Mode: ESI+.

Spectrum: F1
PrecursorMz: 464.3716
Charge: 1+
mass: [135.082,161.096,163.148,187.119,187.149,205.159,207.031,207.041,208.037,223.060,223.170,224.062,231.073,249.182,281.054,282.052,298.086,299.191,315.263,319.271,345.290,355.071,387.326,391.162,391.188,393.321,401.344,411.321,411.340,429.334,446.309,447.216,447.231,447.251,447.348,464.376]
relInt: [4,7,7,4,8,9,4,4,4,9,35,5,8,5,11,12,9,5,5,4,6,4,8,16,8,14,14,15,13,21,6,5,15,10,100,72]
ion: [null,"C11H13O+","C12H19+",null,null,"C14H21O+",null,null,null,null,"C14H23O2+",null,null,null,null,null,null,null,null,null,null,null,"C26H43O2+",null,null,"C24H43NO3+•",null,null,null,"C28H45O3+",null,null,null,null,"C28H47O4+","C28H50NO4+ (precursor)"]
Ion formula C28H50NO4+; adduct and structure open. Elutes at 121 s.

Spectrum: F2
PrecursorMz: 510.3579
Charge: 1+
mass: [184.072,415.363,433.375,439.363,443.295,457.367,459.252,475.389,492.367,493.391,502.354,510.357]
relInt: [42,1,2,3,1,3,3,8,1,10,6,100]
ion: ["C5H15NO4P+",null,null,null,null,null,null,null,null,null,null,"C25H53NO7P+ (precursor)"]
[M+H]+ of LPC 17:0, C25H52NO7P (rule-based lipid annotation). Elutes at 98 s.

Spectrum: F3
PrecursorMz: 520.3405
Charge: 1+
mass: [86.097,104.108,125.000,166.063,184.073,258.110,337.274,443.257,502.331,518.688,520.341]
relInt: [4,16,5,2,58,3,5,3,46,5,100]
ion: ["C5H12N+","C5H14NO+","C2H6O4P+",null,"C5H15NO4P+","C8H21NO6P+","C21H37O3+","C23H40O6P+","C26H49NO6P+",null,"C26H51NO7P+ (precursor)"]
LPC 18:2, C26H50NO7P, [M+H]+; lysophosphatidylcholine by its class-specific fragments. Elutes at 77 s.

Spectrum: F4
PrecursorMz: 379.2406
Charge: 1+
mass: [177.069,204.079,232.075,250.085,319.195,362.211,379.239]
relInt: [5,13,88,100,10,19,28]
ion: ["C14H9+",null,null,"C16H12NO2+ (*OC(=O)C(C#N)=C(c1ccccc1)c1ccccc1)",null,"C24H28NO2+","C24H31N2O2+ (precursor)"]
Best structure, with high confidence: Octocrylene, CCCCC(CC)COC(=O)C(C#N)=C(c1ccccc1)c1ccccc1 (C24H27NO2, [M+NH4]+). Likely class: Benzene and substituted derivatives. Elutes at 125 s.
Structure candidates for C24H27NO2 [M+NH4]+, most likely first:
  Octocrylene, CCCCC(CC)COC(=O)C(C#N)=C(c1ccccc1)c1ccccc1 94%
  other 6%

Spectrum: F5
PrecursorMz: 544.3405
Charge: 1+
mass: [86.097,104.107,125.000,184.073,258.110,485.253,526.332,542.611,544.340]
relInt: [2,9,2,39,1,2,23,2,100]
ion: ["C5H12N+","C5H14NO+","C2H6O4P+","C5H15NO4P+",null,null,"C28H49NO6P+",null,"C28H51NO7P+ (precursor)"]
Lipid: LPC 20:4 (C28H50NO7P, [M+H]+). The chain is known only by its carbons and double bonds. Elutes at 78 s.

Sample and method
Method: positive mode QTOF lipidomics
Run type: pooled QC
Data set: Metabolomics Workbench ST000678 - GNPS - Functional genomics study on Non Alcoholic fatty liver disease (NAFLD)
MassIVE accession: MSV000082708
